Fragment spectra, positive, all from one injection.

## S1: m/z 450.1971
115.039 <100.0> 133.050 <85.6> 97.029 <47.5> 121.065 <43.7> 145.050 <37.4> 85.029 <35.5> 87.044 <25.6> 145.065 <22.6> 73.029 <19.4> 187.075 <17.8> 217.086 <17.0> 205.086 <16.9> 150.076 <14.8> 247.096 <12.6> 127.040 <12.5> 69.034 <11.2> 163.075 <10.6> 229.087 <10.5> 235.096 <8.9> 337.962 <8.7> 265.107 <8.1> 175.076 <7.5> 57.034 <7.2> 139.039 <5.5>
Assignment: [M+NH4]+ of C19H28O11: osmanthuside H, OCC1(O)COC(OCC2OC(OCCc3ccc(O)cc3)C(O)C(O)C2O)C1O, or an isomer much like it. Likely class: Phenols. Elutes at 2.1 min.
Assigned peaks: 57.034: C3H5O+; 69.034: C4H5O+; 73.029: C3H5O2+; 85.029: C4H5O2+; 87.044: C4H7O2+; 97.029: C5H5O2+; 115.039: C5H7O3+; 121.065: C8H9O+; 127.040: C6H7O3+; 133.050: C5H9O4+; 139.039: C7H7O3+; 145.050: C6H9O4+; 145.065: C10H9O+; 150.076: C5H12NO4+; 163.075: C10H11O2+; 175.076: C11H11O2+; 187.075: C12H11O2+; 205.086: C12H13O3+; 217.086: C13H13O3+; 229.087: C14H13O3+; 247.096: C14H15O4+

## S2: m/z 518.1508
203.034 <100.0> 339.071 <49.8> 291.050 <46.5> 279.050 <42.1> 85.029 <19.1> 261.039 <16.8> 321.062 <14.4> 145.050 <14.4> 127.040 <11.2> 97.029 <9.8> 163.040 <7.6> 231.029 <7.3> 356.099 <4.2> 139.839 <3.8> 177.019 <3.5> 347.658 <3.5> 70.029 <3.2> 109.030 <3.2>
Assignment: C21H28NO14+; most likely C21H24O14 as [M+NH4]+. No structure assigned. Elutes at 2.1 min.
Assigned peaks: 85.029: C4H5O2+; 97.029: C5H5O2+; 127.040: C6H7O3+; 145.050: C6H9O4+; 163.040: C9H7O3+; 203.034: C11H7O4+; 231.029: C12H7O5+; 261.039: C13H9O6+; 279.050: C13H11O7+; 291.050: C14H11O7+; 339.071: C15H15O9+; 356.099: C15H18NO9+

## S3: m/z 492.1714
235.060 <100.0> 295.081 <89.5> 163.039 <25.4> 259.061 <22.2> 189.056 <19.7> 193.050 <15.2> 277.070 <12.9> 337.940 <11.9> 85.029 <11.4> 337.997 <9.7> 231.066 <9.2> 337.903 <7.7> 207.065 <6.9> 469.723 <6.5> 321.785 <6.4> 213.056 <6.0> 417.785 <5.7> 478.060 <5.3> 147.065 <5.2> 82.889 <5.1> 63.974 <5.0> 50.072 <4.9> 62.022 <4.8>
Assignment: C20H30NO13+; most likely C20H26O13 as [M+NH4]+. No structure assigned. Elutes at 2.5 min.
Assigned peaks: 85.029: C4H5O2+; 147.065: C6H11O4+; 163.039: C9H7O3+; 193.050: C10H9O4+; 207.065: C11H11O4+; 213.056: C13H9O3+; 231.066: C13H11O4+; 235.060: C12H11O5+; 259.061: C14H11O5+; 295.081: C14H15O7+

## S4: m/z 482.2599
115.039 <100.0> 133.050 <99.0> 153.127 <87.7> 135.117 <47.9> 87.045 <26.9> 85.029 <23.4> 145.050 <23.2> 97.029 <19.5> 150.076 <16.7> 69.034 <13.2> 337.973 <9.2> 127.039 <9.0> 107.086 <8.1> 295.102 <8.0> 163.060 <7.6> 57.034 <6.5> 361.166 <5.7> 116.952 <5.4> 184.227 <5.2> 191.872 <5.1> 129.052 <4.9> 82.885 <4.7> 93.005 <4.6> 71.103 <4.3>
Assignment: C21H40NO11+; most likely C21H36O11 as [M+NH4]+. No structure assigned. Elutes at 3.1 min.
Assigned peaks: 57.034: C3H5O+; 69.034: C4H5O+; 85.029: C4H5O2+; 87.045: C4H7O2+; 97.029: C5H5O2+; 107.086: C8H11+; 115.039: C5H7O3+; 127.039: C6H7O3+; 133.050: C5H9O4+; 135.117: C10H15+; 145.050: C6H9O4+; 150.076: C5H12NO4+; 153.127: C10H17O+; 163.060: C6H11O5+

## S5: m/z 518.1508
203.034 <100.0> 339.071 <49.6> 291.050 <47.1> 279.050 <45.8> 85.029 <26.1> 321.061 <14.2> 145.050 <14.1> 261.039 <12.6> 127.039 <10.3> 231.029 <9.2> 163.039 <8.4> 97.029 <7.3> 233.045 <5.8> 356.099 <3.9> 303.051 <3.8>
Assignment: C21H28NO14+; most likely C21H24O14 as [M+NH4]+. No structure assigned. Elutes at 3.3 min.
Assigned peaks: 85.029: C4H5O2+; 97.029: C5H5O2+; 127.039: C6H7O3+; 145.050: C6H9O4+; 163.039: C9H7O3+; 203.034: C11H7O4+; 231.029: C12H7O5+; 233.045: C12H9O5+; 261.039: C13H9O6+; 279.050: C13H11O7+; 291.050: C14H11O7+; 321.061: C15H13O8+; 339.071: C15H15O9+

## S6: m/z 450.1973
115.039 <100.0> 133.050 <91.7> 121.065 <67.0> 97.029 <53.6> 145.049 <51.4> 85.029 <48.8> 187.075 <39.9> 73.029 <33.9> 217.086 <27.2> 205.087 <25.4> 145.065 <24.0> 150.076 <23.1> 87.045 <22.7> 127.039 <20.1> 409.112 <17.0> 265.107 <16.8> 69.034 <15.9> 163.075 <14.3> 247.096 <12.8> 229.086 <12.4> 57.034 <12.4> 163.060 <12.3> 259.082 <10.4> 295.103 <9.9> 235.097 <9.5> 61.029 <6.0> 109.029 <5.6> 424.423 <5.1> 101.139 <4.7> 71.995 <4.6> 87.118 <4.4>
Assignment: Ion formula C19H32NO11+; adduct and structure open. Likely class: Phenols. Elutes at 3.4 min.
Assigned peaks: 57.034: C3H5O+; 61.029: C2H5O2+; 69.034: C4H5O+; 73.029: C3H5O2+; 85.029: C4H5O2+; 87.045: C4H7O2+; 87.118: C6H15+; 97.029: C5H5O2+; 109.029: C6H5O2+; 115.039: C5H7O3+; 121.065: C8H9O+; 127.039: C6H7O3+; 133.050: C5H9O4+; 145.049: C6H9O4+; 145.065: C10H9O+; 150.076: C5H12NO4+; 163.060: C6H11O5+; 163.075: C10H11O2+; 187.075: C12H11O2+; 205.087: C12H13O3+; 217.086: C13H13O3+; 229.086: C14H13O3+; 235.097: C13H15O4+; 247.096: C14H15O4+; 259.082: C11H15O7+; 295.103: C11H19O9+

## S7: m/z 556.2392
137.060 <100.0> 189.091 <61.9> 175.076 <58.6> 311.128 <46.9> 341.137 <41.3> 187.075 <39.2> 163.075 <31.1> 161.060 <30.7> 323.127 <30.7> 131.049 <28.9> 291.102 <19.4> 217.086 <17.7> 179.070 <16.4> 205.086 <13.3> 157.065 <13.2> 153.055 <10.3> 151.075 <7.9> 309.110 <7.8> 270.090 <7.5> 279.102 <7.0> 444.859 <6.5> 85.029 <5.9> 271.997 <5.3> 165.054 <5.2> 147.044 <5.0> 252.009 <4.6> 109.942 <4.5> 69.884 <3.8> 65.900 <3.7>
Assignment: C26H34O12, [M+NH4]+, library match (level 2). SMILES COc1cc(C(O)C2COC(c3ccc(OC4OC(CO)C(O)C(O)C4O)c(OC)c3)C2CO)ccc1O No standard was run, so an isomer is possible. Class: Lignans, neolignans and related compounds / Lignan glycosides. Elutes at 3.5 min.
Assigned peaks: 137.060: C8H9O2+; 153.055: C8H9O3+; 157.065: C11H9O+; 163.075: C10H11O2+; 175.076: C11H11O2+; 187.075: C12H11O2+; 189.091: C12H13O2+; 205.086: C12H13O3+; 217.086: C13H13O3+; 279.102: C18H15O3+; 291.102: C19H15O3+

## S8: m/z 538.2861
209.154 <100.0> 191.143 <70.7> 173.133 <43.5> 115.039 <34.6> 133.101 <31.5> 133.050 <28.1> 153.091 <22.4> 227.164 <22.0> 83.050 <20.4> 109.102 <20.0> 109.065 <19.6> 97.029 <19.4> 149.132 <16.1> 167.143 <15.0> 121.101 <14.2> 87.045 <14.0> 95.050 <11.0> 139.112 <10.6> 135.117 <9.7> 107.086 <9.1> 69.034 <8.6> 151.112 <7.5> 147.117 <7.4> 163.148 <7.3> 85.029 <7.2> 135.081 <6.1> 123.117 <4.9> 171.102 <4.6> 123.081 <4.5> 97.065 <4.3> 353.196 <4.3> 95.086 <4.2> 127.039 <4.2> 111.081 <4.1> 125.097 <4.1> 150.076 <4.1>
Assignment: C24H44NO12+; most likely C24H40O12 as [M+NH4]+. No structure assigned. Elutes at 3.9 min.
Assigned peaks: 69.034: C4H5O+; 83.050: C5H7O+; 85.029: C4H5O2+; 87.045: C4H7O2+; 95.050: C6H7O+; 95.086: C7H11+; 97.029: C5H5O2+; 97.065: C6H9O+; 107.086: C8H11+; 109.065: C7H9O+; 109.102: C8H13+; 111.081: C7H11O+; 115.039: C5H7O3+; 121.101: C9H13+; 123.081: C8H11O+; 123.117: C9H15+; 125.097: C8H13O+; 127.039: C6H7O3+; 133.050: C5H9O4+; 133.101: C10H13+; 135.081: C9H11O+; 135.117: C10H15+; 139.112: C9H15O+; 147.117: C11H15+; 149.132: C11H17+; 150.076: C5H12NO4+; 151.112: C10H15O+; 153.091: C9H13O2+; 163.148: C12H19+; 167.143: C11H19O+; 171.102: C9H15O3+; 173.133: C13H17+; 191.143: C13H19O+; 209.154: C13H21O2+; 227.164: C13H23O3+

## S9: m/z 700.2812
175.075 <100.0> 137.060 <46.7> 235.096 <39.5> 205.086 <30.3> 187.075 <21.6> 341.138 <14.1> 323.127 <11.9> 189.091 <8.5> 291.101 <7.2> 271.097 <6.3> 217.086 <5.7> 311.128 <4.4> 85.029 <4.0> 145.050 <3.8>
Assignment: [M+NH4]+ of Pinoresinol diglucoside (C32H42O16); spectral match. OC1C(Oc2ccc(C3OCC4C(c5ccc(OC6OC(CO)C(O)C(O)C6O)c(OC)c5)OCC34)cc2OC)OC(CO)C(O)C1O Stereochemistry is not determined. Belongs to Lignans, neolignans and related compounds > Lignan glycosides. Elutes at 3.9 min.
Assigned peaks: 85.029: C4H5O2+; 137.060: C8H9O2+; 175.075: C11H11O2+; 187.075: C12H11O2+; 189.091: C12H13O2+; 205.086: C12H13O3+; 217.086: C13H13O3+; 235.096: C13H15O4+; 271.097: C16H15O4+; 291.101: C19H15O3+; 311.128: C19H19O4+; 323.127: C20H19O4+; 341.138: C20H21O5+

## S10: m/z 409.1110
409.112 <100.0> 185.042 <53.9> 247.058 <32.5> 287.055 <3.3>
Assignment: C17H22NaO10+; most likely C17H22O10 as [M+Na]+. No structure assigned. Elutes at 3.9 min.
Assigned peaks: 185.042: C6H10NaO5+; 247.058: C11H12NaO5+; 287.055: C15H11O6+; 409.112: precursor

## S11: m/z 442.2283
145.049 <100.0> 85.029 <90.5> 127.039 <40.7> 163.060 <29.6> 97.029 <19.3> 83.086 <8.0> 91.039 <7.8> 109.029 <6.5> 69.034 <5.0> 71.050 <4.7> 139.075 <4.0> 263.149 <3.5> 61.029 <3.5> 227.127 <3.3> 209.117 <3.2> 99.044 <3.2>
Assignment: C18H36NO11+; most likely C18H32O11 as [M+NH4]+. No structure assigned. Likely class: Fatty Acyls. Elutes at 3.9 min.
Assigned peaks: 69.034: C4H5O+; 71.050: C4H7O+; 83.086: C6H11+; 85.029: C4H5O2+; 91.039: C3H7O3+; 97.029: C5H5O2+; 109.029: C6H5O2+; 127.039: C6H7O3+; 139.075: C8H11O2+; 145.049: C6H9O4+; 163.060: C6H11O5+

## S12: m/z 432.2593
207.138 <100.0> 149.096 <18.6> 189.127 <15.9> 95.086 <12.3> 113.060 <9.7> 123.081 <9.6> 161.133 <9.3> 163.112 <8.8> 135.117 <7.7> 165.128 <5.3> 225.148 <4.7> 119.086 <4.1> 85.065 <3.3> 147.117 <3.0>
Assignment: C21H38NO8+; most likely C21H34O8 as [M+NH4]+. No structure assigned. Elutes at 4.0 min.
Assigned peaks: 95.086: C7H11+; 113.060: C6H9O2+; 119.086: C9H11+; 123.081: C8H11O+; 135.117: C10H15+; 149.096: C10H13O+; 161.133: C12H17+; 163.112: C11H15O+; 165.128: C11H17O+; 189.127: C13H17O+; 207.138: C13H19O2+; 225.148: C13H21O3+

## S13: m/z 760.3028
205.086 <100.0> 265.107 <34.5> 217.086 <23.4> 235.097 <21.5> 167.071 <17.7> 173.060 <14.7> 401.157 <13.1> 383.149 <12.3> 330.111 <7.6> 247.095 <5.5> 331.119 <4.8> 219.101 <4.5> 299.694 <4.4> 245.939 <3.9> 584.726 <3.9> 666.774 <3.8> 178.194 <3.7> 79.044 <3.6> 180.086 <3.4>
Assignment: Eleutheroside E, C34H46O18, [M+NH4]+, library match (level 2). SMILES COc1cc(C2OCC3C(c4cc(OC)c(OC5OC(CO)C(O)C(O)C5O)c(OC)c4)OCC23)cc(OC)c1OC1OC(CO)C(O)C(O)C1O Stereochemistry is not determined. Elutes at 4.0 min.
Assigned peaks: 167.071: C9H11O3+; 173.060: C11H9O2+; 205.086: C12H13O3+; 217.086: C13H13O3+; 219.101: C13H15O3+; 235.097: C13H15O4+; 265.107: C14H17O5+; 331.119: C18H19O6+; 383.149: C22H23O6+

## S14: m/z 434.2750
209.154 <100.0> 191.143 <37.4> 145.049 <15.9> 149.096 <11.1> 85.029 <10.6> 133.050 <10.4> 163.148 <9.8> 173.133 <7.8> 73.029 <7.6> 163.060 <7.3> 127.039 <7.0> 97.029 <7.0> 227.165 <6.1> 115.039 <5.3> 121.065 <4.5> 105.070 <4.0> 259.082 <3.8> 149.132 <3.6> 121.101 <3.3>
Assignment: Best ion formula, uncertain: C21H40NO8+. Elutes at 4.1 min.
Assigned peaks: 73.029: C3H5O2+; 85.029: C4H5O2+; 97.029: C5H5O2+; 105.070: C8H9+; 115.039: C5H7O3+; 121.065: C8H9O+; 127.039: C6H7O3+; 133.050: C5H9O4+; 145.049: C6H9O4+; 149.096: C10H13O+; 163.060: C6H11O5+; 163.148: C12H19+; 173.133: C13H17+; 191.143: C13H19O+; 209.154: C13H21O2+; 227.165: C13H23O3+

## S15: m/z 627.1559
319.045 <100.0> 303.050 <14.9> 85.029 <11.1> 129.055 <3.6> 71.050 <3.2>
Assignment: Ion formula C27H31O17+; adduct and structure open. Elutes at 4.2 min.
Assigned peaks: 85.029: C4H5O2+; 303.050: C15H11O7+; 319.045: C15H11O8+

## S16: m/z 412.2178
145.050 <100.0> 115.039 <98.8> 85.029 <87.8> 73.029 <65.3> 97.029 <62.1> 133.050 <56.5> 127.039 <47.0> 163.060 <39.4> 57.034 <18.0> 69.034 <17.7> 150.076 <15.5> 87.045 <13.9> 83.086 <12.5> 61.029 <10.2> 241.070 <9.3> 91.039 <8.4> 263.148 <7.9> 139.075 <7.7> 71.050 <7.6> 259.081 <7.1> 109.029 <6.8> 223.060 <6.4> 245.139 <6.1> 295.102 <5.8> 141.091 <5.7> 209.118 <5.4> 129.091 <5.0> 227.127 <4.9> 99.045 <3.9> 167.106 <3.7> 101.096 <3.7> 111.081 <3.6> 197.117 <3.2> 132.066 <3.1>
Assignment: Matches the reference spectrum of 3-Hexenylvicianoside. Formula C17H30O10, ion [M+NH4]+, structure CCC=CCCOC1OC(COC2OCC(O)C(O)C2O)C(O)C(O)C1O. Stereochemistry is not determined. Compound class: Lipids and lipid-like molecules > Fatty Acyls. Elutes at 4.3 min.
Assigned peaks: 57.034: C3H5O+; 61.029: C2H5O2+; 69.034: C4H5O+; 71.050: C4H7O+; 73.029: C3H5O2+; 83.086: C6H11+; 85.029: C4H5O2+; 91.039: C3H7O3+; 97.029: C5H5O2+; 99.045: C5H7O2+; 101.096: C6H13O+; 109.029: C6H5O2+; 111.081: C7H11O+; 115.039: C5H7O3+; 127.039: C6H7O3+; 129.091: C7H13O2+; 133.050: C5H9O4+; 139.075: C8H11O2+; 141.091: C8H13O2+; 145.050: C6H9O4+; 150.076: C5H12NO4+; 163.060: C6H11O5+; 197.117: C11H17O3+; 209.118: C12H17O3+; 223.060: C11H11O5+; 245.139: C12H21O5+; 263.148: C12H23O6+

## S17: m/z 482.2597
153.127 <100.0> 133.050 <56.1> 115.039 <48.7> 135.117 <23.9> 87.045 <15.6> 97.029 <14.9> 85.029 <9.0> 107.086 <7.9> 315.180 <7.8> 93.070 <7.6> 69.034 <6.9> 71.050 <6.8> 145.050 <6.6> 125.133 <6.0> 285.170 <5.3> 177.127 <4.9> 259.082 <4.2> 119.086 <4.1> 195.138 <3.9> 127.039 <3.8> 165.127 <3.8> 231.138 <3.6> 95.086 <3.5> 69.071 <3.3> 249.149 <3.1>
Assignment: C21H40NO11+; most likely C21H36O11 as [M+NH4]+. No structure assigned. Elutes at 4.3 min.
Assigned peaks: 69.034: C4H5O+; 71.050: C4H7O+; 85.029: C4H5O2+; 87.045: C4H7O2+; 93.070: C7H9+; 97.029: C5H5O2+; 107.086: C8H11+; 115.039: C5H7O3+; 119.086: C9H11+; 125.133: C9H17+; 133.050: C5H9O4+; 135.117: C10H15+; 145.050: C6H9O4+; 153.127: C10H17O+; 177.127: C12H17O+; 259.082: C11H15O7+; 285.170: C15H25O5+; 315.180: C16H27O6+

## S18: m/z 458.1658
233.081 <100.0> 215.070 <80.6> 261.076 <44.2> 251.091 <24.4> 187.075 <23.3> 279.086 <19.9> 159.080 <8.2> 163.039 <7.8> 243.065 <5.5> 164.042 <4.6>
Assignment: Ion formula C20H28NO11+; adduct and structure open. Elutes at 4.4 min.
Assigned peaks: 159.080: C11H11O+; 163.039: C9H7O3+; 187.075: C12H11O2+; 215.070: C13H11O3+; 233.081: C13H13O4+; 243.065: C14H11O4+; 251.091: C13H15O5+; 261.076: C14H13O5+; 279.086: C14H15O6+

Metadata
Species: Plumeria rubra
Acquired on: Orbitrap Fusion
Setting: botanical garden, adult live plants
Material: leaf
Dataset: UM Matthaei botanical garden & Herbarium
